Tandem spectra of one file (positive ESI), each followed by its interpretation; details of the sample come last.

dict(Id="F1", PrecMz=267.2662, PrecursorCharge="1+", peaks=[(81.072,0.367),(83.089,0.209),(85.103,0.505,"C6H13+ (C12H22O lost)"),(86.108,0.040),(93.072,0.049),(95.086,1.000,"C7H11+ (C11H24O lost)"),(97.016,0.036),(97.102,0.091,"C7H13+ (C11H22O lost)"),(99.079,0.045,"C6H11O+ (C12H24 lost)"),(99.120,0.171),(100.116,0.045),(109.101,0.369,"C8H13+ (C10H22O lost)"),(110.109,0.040),(111.064,0.042),(111.120,0.095),(112.118,0.055),(113.132,0.078,"C8H17+ (C10H18O lost)"),(123.116,0.124,"C9H15+ (C9H20O lost)"),(127.150,0.056),(137.129,0.085),(151.131,0.035),(168.180,0.051),(184.083,0.040),(193.197,0.045),(203.176,0.049),(249.247,0.035),(251.122,0.038)])
Call: Composition C18H35O+; not identified further. This ion alone may not settle the call. Confidence 0.91. tR 8.0 min.

dict(Id="F2", PrecMz=311.2923, PrecursorCharge="1+", peaks=[(81.071,0.120,"C6H9+"),(83.088,0.286),(93.070,0.092,"C7H9+"),(95.086,0.207,"C7H11+"),(97.066,0.120,"C6H9O+"),(97.101,0.250,"C7H13+"),(107.086,0.123,"C8H11+"),(109.100,0.175,"C8H13+"),(111.080,0.112,"C7H11O+"),(111.117,0.169,"C8H15+"),(121.101,0.281,"C9H13+ (C11H26O2 lost)"),(123.117,0.102,"C9H15+ (C11H24O2 lost)"),(125.134,0.108,"C9H17+ (C11H22O2 lost)"),(135.116,0.227,"C10H15+ (C10H24O2 lost)"),(137.131,0.107,"C10H17+ (C10H22O2 lost)"),(143.105,0.088,"C8H15O2+ (C12H24 lost)"),(149.131,0.223,"C11H17+ (C9H22O2 lost)"),(150.135,0.087),(153.126,0.109,"C10H17O+ (C10H22O lost)"),(163.146,0.140,"C12H19+ (C8H20O2 lost)"),(167.142,0.084,"C11H19O+ (C9H20O lost)"),(177.161,0.084),(191.177,0.087),(247.240,0.826,"C18H31+ (C2H8O2 lost)"),(248.243,0.194),(265.251,0.946,"C18H33O+ (C2H6O lost)"),(266.254,0.205),(311.293,1.000,"C20H39O2+ (precursor)")])
Call: [M+H]+ of FA 18:1 ethyl ester, C20H38O2; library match, given at the level the spectrum supports. (fatty acid ester). tR 7.5 min.

dict(Id="F3", PrecMz=307.2624, PrecursorCharge="1+", peaks=[(81.072,0.333,"C6H9+"),(83.087,0.067),(95.070,0.090),(95.086,0.541,"C7H11+"),(97.102,0.115,"C7H13+"),(109.102,0.382,"C8H13+ (C12H22O2 lost)"),(111.118,0.087,"C8H15+ (C12H20O2 lost)"),(121.101,0.128,"C9H13+ (C11H22O2 lost)"),(123.118,0.138,"C9H15+ (C11H20O2 lost)"),(124.110,0.072),(129.092,0.074,"C7H13O2+ (C13H22 lost)"),(135.070,0.085),(137.131,0.092,"C10H17+ (C10H18O2 lost)"),(141.096,0.079),(149.130,0.085),(159.118,0.074,"C12H15+ (C8H20O2 lost)"),(167.142,0.069,"C11H19O+ (C9H16O lost)"),(179.176,0.167),(204.125,0.079),(205.163,0.082),(209.093,0.082),(223.164,0.077),(237.184,0.213,"C15H25O2+ (C5H10 lost)"),(271.236,0.092),(287.213,0.082),(289.249,0.154,"C20H33O+ (H2O lost)"),(305.250,0.087),(307.262,1.000,"C20H35O2+ (precursor)")])
Call: Composition C20H35O2+; not identified further. Confidence 0.98. tR 7.4 min.

dict(Id="F4", PrecMz=285.2768, PrecursorCharge="1+", peaks=[(75.049,0.029),(81.073,0.025),(83.051,0.036,"C5H7O+"),(85.102,0.126,"C6H13+"),(89.060,0.084),(95.084,0.043,"C7H11+ (C11H26O2 lost)"),(97.066,0.020,"C6H9O+ (C12H28O lost)"),(97.101,0.027,"C7H13+ (C11H24O2 lost)"),(101.060,0.039,"C5H9O2+ (C13H28 lost)"),(103.076,0.101,"C5H11O2+ (C13H26 lost)"),(107.084,0.021,"C8H11+ (C10H26O2 lost)"),(111.120,0.030),(121.101,0.032,"C9H13+ (C9H24O2 lost)"),(125.094,0.023,"C8H13O+ (C10H24O lost)"),(131.106,0.028,"C7H15O2+ (C11H22 lost)"),(139.114,0.041),(150.137,0.021),(153.129,0.021),(163.149,0.021),(173.152,0.019,"C10H21O2+ (C8H16 lost)"),(177.166,0.034),(181.155,0.018),(201.190,0.028),(205.177,0.033),(226.084,0.026),(242.100,0.033),(243.111,0.058),(285.277,1.000,"C18H37O2+ (precursor)")])
Call: Composition C18H37O2+; not identified further. Class: Fatty Acyls. Confidence 0.98. tR 8.0 min.

dict(Id="F5", PrecMz=265.2505, PrecursorCharge="1+", peaks=[(81.072,0.133),(83.085,0.148,"C6H11+ (C12H22O lost)"),(85.067,0.076),(93.072,0.035),(94.076,0.031),(95.084,0.056,"C7H11+ (C11H22O lost)"),(97.101,0.079,"C7H13+ (C11H20O lost)"),(107.089,0.037),(109.089,0.034),(113.093,0.037),(122.101,0.037),(123.115,0.102,"C9H15+ (C9H18O lost)"),(125.132,0.108,"C9H17+ (C9H16O lost)"),(135.113,0.037),(137.132,0.048,"C10H17+ (C8H16O lost)"),(149.131,0.102,"C11H17+ (C7H16O lost)"),(150.134,0.034),(151.146,0.051,"C11H19+ (C7H14O lost)"),(153.129,0.116),(155.138,0.037),(163.142,0.051),(167.140,0.032),(177.161,0.052),(247.239,0.363,"C18H31+ (H2O lost)"),(248.122,0.034),(248.236,0.052),(263.243,0.032),(265.251,1.000,"C18H33O+ (precursor)")])
Call: Composition C18H33O+; not identified further. Confidence 0.99. tR 7.6 min.

dict(Id="F6", PrecMz=311.2925, PrecursorCharge="1+", peaks=[(81.072,0.152),(83.087,0.236),(85.103,0.084),(95.086,0.179,"C7H11+"),(97.065,0.096,"C6H9O+"),(97.102,0.216,"C7H13+"),(107.086,0.086,"C8H11+"),(109.102,0.146,"C8H13+"),(111.080,0.081,"C7H11O+"),(111.117,0.180,"C8H15+"),(121.101,0.192,"C9H13+ (C11H26O2 lost)"),(123.117,0.101,"C9H15+ (C11H24O2 lost)"),(125.096,0.094,"C8H13O+ (C12H26O lost)"),(125.132,0.083,"C9H17+ (C11H22O2 lost)"),(135.116,0.271,"C10H15+ (C10H24O2 lost)"),(137.131,0.066,"C10H17+ (C10H22O2 lost)"),(139.111,0.080,"C9H15O+ (C11H24O lost)"),(149.132,0.191,"C11H17+ (C9H22O2 lost)"),(153.125,0.071,"C10H17O+ (C10H22O lost)"),(163.146,0.132,"C12H19+ (C8H20O2 lost)"),(165.163,0.070,"C12H21+ (C8H18O2 lost)"),(177.161,0.091),(191.177,0.068),(247.240,0.904,"C18H31+ (C2H8O2 lost)"),(248.244,0.180),(265.251,0.962,"C18H33O+ (C2H6O lost)"),(266.253,0.205),(311.293,1.000,"C20H39O2+ (precursor)")])
Call: Ion C20H39O2+, likely [M+H]+ of C20H38O2; structure open. Class: Fatty Acyls. Confidence 0.98. tR 7.5 min.

dict(Id="F7", PrecMz=331.2608, PrecursorCharge="1+", peaks=[(79.057,0.040),(81.071,0.079,"C6H9+"),(83.086,0.038,"C6H11+"),(91.052,0.038,"C7H7+"),(95.084,0.099,"C7H11+"),(97.068,0.064),(105.073,0.042),(109.099,0.067),(119.085,0.119,"C9H11+"),(121.100,0.058,"C9H13+"),(133.099,0.119,"C10H13+ (C12H22O2 lost)"),(137.096,0.038,"C9H13O+ (C13H22O lost)"),(147.118,0.126,"C11H15+ (C11H20O2 lost)"),(159.115,0.099,"C12H15+ (C10H20O2 lost)"),(161.132,0.078,"C12H17+ (C10H18O2 lost)"),(163.150,0.041,"C12H19+ (C10H16O2 lost)"),(165.024,0.044),(175.146,0.115,"C13H19+ (C9H16O2 lost)"),(189.164,0.143,"C14H21+ (C8H14O2 lost)"),(195.140,0.076),(203.177,0.051,"C15H23+ (C7H12O2 lost)"),(207.157,0.044),(216.076,0.044),(261.187,0.045,"C17H25O2+ (C5H10 lost)"),(276.208,0.035),(285.225,0.040),(313.193,0.050),(331.264,1.000,"C22H35O2+ (precursor)")])
Call: Composition C22H35O2+; not identified further. Confidence 0.97. tR 7.2 min.

dict(Id="F8", PrecMz=355.2610, PrecursorCharge="1+", peaks=[(81.071,0.056,"C6H9+"),(101.064,0.032),(107.085,0.056,"C8H11+"),(119.087,0.044,"C9H11+"),(123.117,0.041,"C9H15+"),(133.098,0.053),(145.103,0.121,"C11H13+"),(147.118,0.084),(159.115,0.046,"C12H15+ (C12H20O2 lost)"),(161.134,0.027),(169.099,0.027,"C13H13+ (C11H22O2 lost)"),(171.113,0.029),(185.132,0.029,"C14H17+ (C10H18O2 lost)"),(199.150,0.036,"C15H19+ (C9H16O2 lost)"),(201.163,0.037,"C15H21+ (C9H14O2 lost)"),(211.145,0.029,"C16H19+ (C8H16O2 lost)"),(213.164,0.090,"C16H21+ (C8H14O2 lost)"),(241.191,0.054),(245.153,0.052,"C16H21O2+ (C8H14 lost)"),(247.169,0.067,"C16H23O2+ (C8H12 lost)"),(254.198,0.050),(255.209,0.044,"C19H27+ (C5H8O2 lost)"),(261.185,0.045,"C17H25O2+ (C7H10 lost)"),(299.194,0.027),(331.296,0.074),(332.298,0.029),(337.249,0.034,"C24H33O+ (H2O lost)"),(355.261,1.000,"C24H35O2+ (precursor)")])
Call: Composition C24H35O2+; not identified further. Class: Steroids and steroid derivatives. Confidence 0.97. tR 7.9 min.

dict(Id="F9", PrecMz=447.2860, PrecursorCharge="1+", peaks=[(187.035,0.559,"C9H8NaO3+"),(188.039,0.052),(205.045,0.046),(447.285,1.000,"C28H40NaO3+ (precursor)")])
Call: Ion C28H40NaO3+, likely [M+Na]+ of C28H40O3; structure open. Confidence 0.91. tR 8.1 min.

dict(Id="F10", PrecMz=357.2984, PrecursorCharge="1+", peaks=[(81.071,0.084,"C6H9+"),(83.087,0.123),(93.070,0.037,"C7H9+"),(95.086,0.107,"C7H11+"),(97.101,0.067,"C7H13+"),(107.086,0.045,"C8H11+"),(109.101,0.088,"C8H13+"),(121.101,0.123,"C9H13+"),(135.115,0.167,"C10H15+"),(136.119,0.031),(137.132,0.032,"C10H17+"),(149.132,0.101,"C11H17+"),(151.147,0.030,"C11H19+"),(163.146,0.058,"C12H19+ (C9H22O4 lost)"),(247.240,0.286,"C18H31+ (C3H10O4 lost)"),(248.243,0.062),(265.250,1.000,"C18H33O+ (C3H8O3 lost)"),(266.254,0.187),(283.262,0.063,"C18H35O2+ (C3H6O2 lost)"),(339.288,0.585,"C21H39O3+ (H2O lost)"),(340.291,0.119),(357.299,0.106,"C21H41O4+ (precursor)")])
Call: MG 18:1, C21H40O4, [M+H]+ (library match). Compound class: monoacylglycerol. tR 7.1 min.

dict(Id="F11", PrecMz=281.2456, PrecursorCharge="1+", peaks=[(79.056,0.219),(83.086,0.776,"C6H11+ (C12H22O2 lost)"),(95.086,0.527,"C7H11+ (C11H22O2 lost)"),(97.102,1.000,"C7H13+ (C11H20O2 lost)"),(107.085,0.240,"C8H11+ (C10H22O2 lost)"),(109.104,0.231),(111.082,0.198,"C7H11O+ (C11H22O lost)"),(111.117,0.688,"C8H15+ (C10H18O2 lost)"),(121.101,0.247,"C9H13+ (C9H20O2 lost)"),(123.117,0.421,"C9H15+ (C9H18O2 lost)"),(125.131,0.283,"C9H17+ (C9H16O2 lost)"),(133.100,0.438,"C10H13+ (C8H20O2 lost)"),(147.114,0.273),(149.129,0.325),(151.111,0.380,"C10H15O+ (C8H18O lost)"),(153.127,0.243,"C10H17O+ (C8H16O lost)"),(161.129,0.230),(163.146,0.216,"C12H19+ (C6H14O2 lost)"),(165.128,0.304,"C11H17O+ (C7H16O lost)"),(165.165,0.201,"C12H21+ (C6H12O2 lost)"),(175.147,0.359),(179.141,0.277,"C12H19O+ (C6H14O lost)"),(181.160,0.232,"C12H21O+ (C6H12O lost)"),(245.224,0.837,"C18H29+ (2 H2O lost)"),(252.124,0.394),(263.235,0.974,"C18H31O+ (H2O lost)"),(264.236,0.281),(281.248,0.319,"C18H33O2+ (precursor)")])
Call: Composition C18H33O2+; not identified further. Class: Fatty Acyls. Confidence 1.00. tR 7.1 min.

dict(Id="F12", PrecMz=265.2508, PrecursorCharge="1+", peaks=[(79.057,0.037),(81.073,0.060),(83.056,0.033),(83.088,0.118),(85.067,0.046),(93.069,0.049,"C7H9+ (C11H24O lost)"),(95.087,0.157,"C7H11+ (C11H22O lost)"),(97.103,0.075),(107.085,0.091,"C8H11+ (C10H22O lost)"),(109.021,0.026),(110.109,0.023),(111.116,0.062,"C8H15+ (C10H18O lost)"),(112.120,0.029),(121.100,0.085,"C9H13+ (C9H20O lost)"),(122.097,0.023),(123.117,0.080,"C9H15+ (C9H18O lost)"),(135.116,0.037,"C10H15+ (C8H18O lost)"),(137.131,0.067,"C10H17+ (C8H16O lost)"),(140.114,0.027),(141.132,0.030),(149.129,0.025),(151.149,0.039,"C11H19+ (C7H14O lost)"),(163.149,0.073,"C12H19+ (C6H14O lost)"),(165.162,0.065,"C12H21+ (C6H12O lost)"),(178.166,0.036),(247.243,0.172,"C18H31+ (H2O lost)"),(248.247,0.043),(265.250,1.000,"C18H33O+ (precursor)")])
Call: Composition C18H33O+; not identified further. Confidence 1.00. tR 7.6 min.

dict(Id="F13", PrecMz=299.1374, PrecursorCharge="1+", peaks=[(83.089,0.022),(118.054,0.018),(166.067,0.018),(170.078,0.022),(179.089,0.017),(183.099,0.024,"C10H15O3+ (C7H4N2 lost)"),(197.111,0.049),(208.065,0.018),(210.077,0.033),(211.085,0.030,"C13H11N2O+ (C4H8O2 lost)"),(211.119,0.068),(211.952,0.017),(212.096,0.027),(212.131,0.069),(221.088,0.018),(223.087,0.023,"C14H11N2O+ (C3H8O2 lost)"),(225.101,0.112,"C14H13N2O+ (C3H6O2 lost)"),(229.131,0.023,"C14H17N2O+ (C3H2O2 lost)"),(231.117,0.021),(239.115,0.091,"C15H15N2O+ (C2H4O2 lost)"),(240.125,0.125),(255.111,0.040,"C15H15N2O2+ (C2H4O lost)"),(255.142,0.034),(257.248,0.024),(282.108,0.022),(297.118,0.018),(297.274,0.025),(299.137,1.000,"C17H19N2O3+ (precursor)")])
Call: Ion C17H19N2O3+, likely [M+H]+ of C17H18N2O3; structure open. Confidence 0.76. tR 8.0 min.

dict(Id="F14", PrecMz=311.2924, PrecursorCharge="1+", peaks=[(81.071,0.155,"C6H9+"),(83.087,0.284),(85.102,0.105,"C6H13+"),(93.070,0.064,"C7H9+"),(95.086,0.224,"C7H11+"),(97.066,0.109,"C6H9O+"),(97.102,0.295,"C7H13+"),(107.086,0.106,"C8H11+"),(109.102,0.135,"C8H13+"),(111.081,0.100,"C7H11O+"),(111.116,0.182,"C8H15+"),(121.101,0.252,"C9H13+ (C11H26O2 lost)"),(123.117,0.085,"C9H15+ (C11H24O2 lost)"),(125.095,0.080,"C8H13O+ (C12H26O lost)"),(125.132,0.088,"C9H17+ (C11H22O2 lost)"),(135.115,0.270,"C10H15+ (C10H24O2 lost)"),(137.133,0.084,"C10H17+ (C10H22O2 lost)"),(139.109,0.087,"C9H15O+ (C11H24O lost)"),(149.131,0.206,"C11H17+ (C9H22O2 lost)"),(163.147,0.116,"C12H19+ (C8H20O2 lost)"),(165.162,0.062,"C12H21+ (C8H18O2 lost)"),(177.162,0.108),(181.157,0.066,"C12H21O+ (C8H18O lost)"),(247.240,0.798,"C18H31+ (C2H8O2 lost)"),(248.243,0.157),(265.250,1.000,"C18H33O+ (C2H6O lost)"),(266.254,0.162),(311.292,0.883,"C20H39O2+ (precursor)")])
Call: [M+H]+ of FA 18:1 ethyl ester, C20H38O2; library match, given at the level the spectrum supports. Class: fatty acid ester. tR 7.5 min.

dict(Id="F15", PrecMz=283.2611, PrecursorCharge="1+", peaks=[(83.087,0.487),(85.103,0.559),(95.087,0.271,"C7H11+ (C11H24O2 lost)"),(97.066,0.234,"C6H9O+ (C12H26O lost)"),(97.102,0.389,"C7H13+ (C11H22O2 lost)"),(107.084,0.184,"C8H11+ (C10H24O2 lost)"),(109.102,0.200,"C8H13+ (C10H22O2 lost)"),(111.080,0.247,"C7H11O+ (C11H24O lost)"),(111.117,0.252,"C8H15+ (C10H20O2 lost)"),(115.075,0.281,"C6H11O2+ (C12H24 lost)"),(121.102,0.319,"C9H13+ (C9H22O2 lost)"),(125.096,0.316,"C8H13O+ (C10H22O lost)"),(129.092,0.202,"C7H13O2+ (C11H22 lost)"),(135.116,0.436,"C10H15+ (C8H20O2 lost)"),(139.111,0.309,"C9H15O+ (C9H20O lost)"),(149.131,0.332,"C11H17+ (C7H18O2 lost)"),(153.128,0.376,"C10H17O+ (C8H18O lost)"),(163.146,0.370),(167.141,0.322,"C11H19O+ (C7H16O lost)"),(177.164,0.199),(181.156,0.263,"C12H21O+ (C6H14O lost)"),(191.178,0.192),(195.173,0.187,"C13H23O+ (C5H12O lost)"),(209.188,0.182,"C14H25O+ (C4H10O lost)"),(247.240,1.000,"C18H31+ (2 H2O lost)"),(248.242,0.242),(265.252,0.965,"C18H33O+ (H2O lost)"),(266.254,0.228)])
Call: Composition C18H35O2+; not identified further. Confidence 1.00. tR 7.6 min.

dict(Id="F16", PrecMz=372.2919, PrecursorCharge="1+", peaks=[(76.024,0.033),(83.088,0.033),(85.032,0.018),(86.991,0.011,"C3H3OS+"),(87.027,0.017,"C4H7S+"),(95.088,0.019),(97.101,0.019,"C7H13+"),(111.118,0.009),(116.053,0.015,"C5H10NS+"),(119.089,0.010,"C6H15S+"),(125.129,0.019),(145.027,0.012),(249.258,0.011,"C18H33+ (C3H9NO2S lost)"),(266.278,0.009),(268.299,0.245,"C18H38N+ (C3H4O2S lost)"),(269.298,0.043),(280.299,0.011,"C19H38N+ (C2H4O2S lost)"),(283.239,0.015),(309.257,0.014,"C20H37S+ (CH5NO2 lost)"),(326.286,0.102,"C20H40NS+ (CH2O2 lost)"),(327.283,0.021),(328.301,0.024,"C20H42NS+ (CO2 lost)"),(352.359,0.016),(355.263,0.060,"C21H39O2S+ (NH3 lost)"),(370.256,0.009),(370.293,0.016),(370.357,0.011),(372.292,1.000,"C21H42NO2S+ (precursor)")])
Call: Ion C21H42NO2S+, likely [M+H]+ of C21H41NO2S; structure open. Class: Carboxylic acids and derivatives. Confidence 0.90. tR 8.1 min.
Possible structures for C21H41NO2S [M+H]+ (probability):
0.22 CCCCCCCCCCCCCCCCCC1NC(C(=O)O)CS1 (in silico)
0.78 none of these

dict(Id="F17", PrecMz=283.2612, PrecursorCharge="1+", peaks=[(81.072,0.184),(83.087,0.612,"C6H11+"),(85.103,0.447,"C6H13+ (C12H22O2 lost)"),(97.065,0.215,"C6H9O+ (C12H26O lost)"),(97.102,0.375,"C7H13+ (C11H22O2 lost)"),(109.102,0.224,"C8H13+ (C10H22O2 lost)"),(111.080,0.200,"C7H11O+ (C11H24O lost)"),(111.117,0.251,"C8H15+ (C10H20O2 lost)"),(121.102,0.438,"C9H13+ (C9H22O2 lost)"),(123.117,0.205,"C9H15+ (C9H20O2 lost)"),(125.096,0.361,"C8H13O+ (C10H22O lost)"),(135.116,0.418,"C10H15+ (C8H20O2 lost)"),(139.111,0.328,"C9H15O+ (C9H20O lost)"),(143.105,0.198,"C8H15O2+ (C10H20 lost)"),(149.132,0.493,"C11H17+ (C7H18O2 lost)"),(153.126,0.468,"C10H17O+ (C8H18O lost)"),(163.147,0.368),(167.143,0.409,"C11H19O+ (C7H16O lost)"),(171.136,0.212,"C10H19O2+ (C8H16 lost)"),(177.162,0.240),(181.157,0.216,"C12H21O+ (C6H14O lost)"),(195.173,0.226,"C13H23O+ (C5H12O lost)"),(209.185,0.200),(247.240,0.962,"C18H31+ (2 H2O lost)"),(248.244,0.223),(265.251,1.000,"C18H33O+ (H2O lost)"),(266.253,0.257),(283.261,0.241,"C18H35O2+ (precursor)")])
Call: Composition C18H35O2+; not identified further. Confidence 1.00. tR 7.6 min.

dict(Id="F18", PrecMz=327.2872, PrecursorCharge="1+", peaks=[(81.071,0.091,"C6H9+"),(83.086,0.092,"C6H11+"),(95.088,0.101),(97.102,0.102,"C7H13+"),(107.085,0.035),(109.103,0.050),(111.116,0.074,"C8H15+"),(123.118,0.134),(135.117,0.032),(141.127,0.358,"C9H17O+ (C11H22O2 lost)"),(147.116,0.090,"C11H15+ (C9H24O3 lost)"),(151.110,0.035),(151.149,0.034),(165.125,0.036),(165.161,0.039),(167.142,0.061,"C11H19O+ (C9H20O2 lost)"),(179.179,0.057,"C13H23+ (C7H16O3 lost)"),(193.159,0.058),(235.236,0.051),(245.224,0.135,"C18H29+ (C2H10O3 lost)"),(253.251,0.168,"C17H33O+ (C3H6O2 lost)"),(263.234,0.268,"C18H31O+ (C2H8O2 lost)"),(281.245,0.200,"C18H33O2+ (C2H6O lost)"),(282.244,0.039),(284.271,0.041),(299.255,1.000,"C18H35O3+ (C2H4 lost)"),(300.259,0.269),(327.286,0.075,"C20H39O3+ (precursor)")])
Call: Ion C20H39O3+, likely [M+H]+ of C20H38O3; structure open. Confidence 0.97. tR 7.6 min.
Possible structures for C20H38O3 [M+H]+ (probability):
0.25 ethyl 10-oxooctadecanoate, CCCCCCCCC(=O)CCCCCCCCC(=O)OCC
0.75 none of these

dict(Id="F19", PrecMz=281.2453, PrecursorCharge="1+", peaks=[(81.071,0.208,"C6H9+"),(83.087,0.584,"C6H11+ (C12H22O2 lost)"),(95.087,0.297,"C7H11+ (C11H22O2 lost)"),(97.102,0.654,"C7H13+ (C11H20O2 lost)"),(107.085,0.152,"C8H11+ (C10H22O2 lost)"),(109.102,0.251,"C8H13+ (C10H20O2 lost)"),(111.117,0.461,"C8H15+ (C10H18O2 lost)"),(119.084,0.149,"C9H11+ (C9H22O2 lost)"),(121.100,0.157,"C9H13+ (C9H20O2 lost)"),(125.132,0.205,"C9H17+ (C9H16O2 lost)"),(133.102,0.208,"C10H13+ (C8H20O2 lost)"),(137.094,0.143,"C9H13O+ (C9H20O lost)"),(147.115,0.187,"C11H15+ (C7H18O2 lost)"),(149.131,0.167,"C11H17+ (C7H16O2 lost)"),(151.112,0.225,"C10H15O+ (C8H18O lost)"),(161.132,0.216),(165.127,0.245,"C11H17O+ (C7H16O lost)"),(167.143,0.138,"C11H19O+ (C7H14O lost)"),(175.146,0.150),(179.142,0.184,"C12H19O+ (C6H14O lost)"),(189.161,0.135),(193.156,0.168,"C13H21O+ (C5H12O lost)"),(221.225,0.154,"C16H29+ (C2H4O2 lost)"),(245.225,0.642,"C18H29+ (2 H2O lost)"),(246.228,0.145),(263.236,1.000,"C18H31O+ (H2O lost)"),(264.238,0.211),(281.244,0.226,"C18H33O2+ (precursor)")])
Call: Ion C18H33O2+, likely [M+H]+ of C18H32O2; structure open. Class: Fatty Acyls. Confidence 0.84. tR 7.2 min.

dict(Id="F20", PrecMz=239.2348, PrecursorCharge="1+", peaks=[(79.056,0.042),(81.072,0.529),(83.087,0.361,"C6H11+ (C10H20O lost)"),(85.065,0.090,"C5H9O+ (C11H22 lost)"),(85.102,1.000,"C6H13+ (C10H18O lost)"),(95.086,0.614,"C7H11+ (C9H20O lost)"),(96.092,0.078),(97.101,0.211,"C7H13+ (C9H18O lost)"),(98.108,0.032),(99.082,0.059,"C6H11O+ (C10H20 lost)"),(99.117,0.159,"C7H15+ (C9H16O lost)"),(109.102,0.446,"C8H13+ (C8H18O lost)"),(111.118,0.113,"C8H15+ (C8H16O lost)"),(113.133,0.048,"C8H17+ (C8H14O lost)"),(123.115,0.340,"C9H15+ (C7H16O lost)"),(127.148,0.063,"C9H19+ (C7H12O lost)"),(137.132,0.034),(138.137,0.052),(139.153,0.039),(145.101,0.031),(152.150,0.034),(177.158,0.034),(221.225,0.110,"C16H29+ (H2O lost)"),(239.235,0.288,"C16H31O+ (precursor)")])
Call: Composition C16H31O+; not identified further. Class: Fatty Acyls. Confidence 1.00. tR 7.4 min.

dict(Id="F21", PrecMz=317.3026, PrecursorCharge="1+", peaks=[(75.046,0.725),(85.101,0.212,"C6H13+"),(86.106,0.058),(93.056,1.000,"C3H9O3+"),(97.106,0.056),(99.116,0.094,"C7H15+"),(111.092,0.035),(113.132,0.131,"C8H17+"),(127.148,0.092,"C9H19+ (C10H22O3 lost)"),(141.162,0.071,"C10H21+ (C9H20O3 lost)"),(169.177,0.032),(183.212,0.033),(210.084,0.032),(229.127,0.034),(290.089,0.032),(303.178,0.051)])
Call: [M+H]+ of MG O-16:0, C19H40O3. Confidence 0.91. tR 7.4 min.

dict(Id="F22", PrecMz=283.2610, PrecursorCharge="1+", peaks=[(83.087,0.454,"C6H11+"),(85.103,0.485),(95.087,0.233,"C7H11+ (C11H24O2 lost)"),(97.102,0.270,"C7H13+ (C11H22O2 lost)"),(109.102,0.258,"C8H13+ (C10H22O2 lost)"),(111.115,0.250,"C8H15+ (C10H20O2 lost)"),(121.102,0.276,"C9H13+ (C9H22O2 lost)"),(125.095,0.293,"C8H13O+ (C10H22O lost)"),(135.115,0.374,"C10H15+ (C8H20O2 lost)"),(137.133,0.187,"C10H17+ (C8H18O2 lost)"),(139.111,0.538,"C9H15O+ (C9H20O lost)"),(143.106,0.178,"C8H15O2+ (C10H20 lost)"),(149.133,0.232,"C11H17+ (C7H18O2 lost)"),(153.126,0.406,"C10H17O+ (C8H18O lost)"),(157.120,0.316),(163.148,0.344),(167.140,0.276),(177.161,0.348),(181.160,0.215,"C12H21O+ (C6H14O lost)"),(191.180,0.172),(195.178,0.222),(209.193,0.177),(213.177,0.171),(247.240,0.911,"C18H31+ (2 H2O lost)"),(248.242,0.323),(265.250,1.000,"C18H33O+ (H2O lost)"),(266.251,0.179),(283.263,0.433,"C18H35O2+ (precursor)")])
Call: Composition C18H35O2+; not identified further. Confidence 1.00. tR 7.5 min.

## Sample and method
Sample origin: Homo sapiens
MS platform: impact
Study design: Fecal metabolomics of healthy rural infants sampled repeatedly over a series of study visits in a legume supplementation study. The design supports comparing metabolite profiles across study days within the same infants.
Material: feces
Method: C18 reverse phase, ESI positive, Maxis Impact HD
Extract: ethanol-water (9:1)
Clinical group: healthy
Time: day 12
Data set: Malawi Legume Study
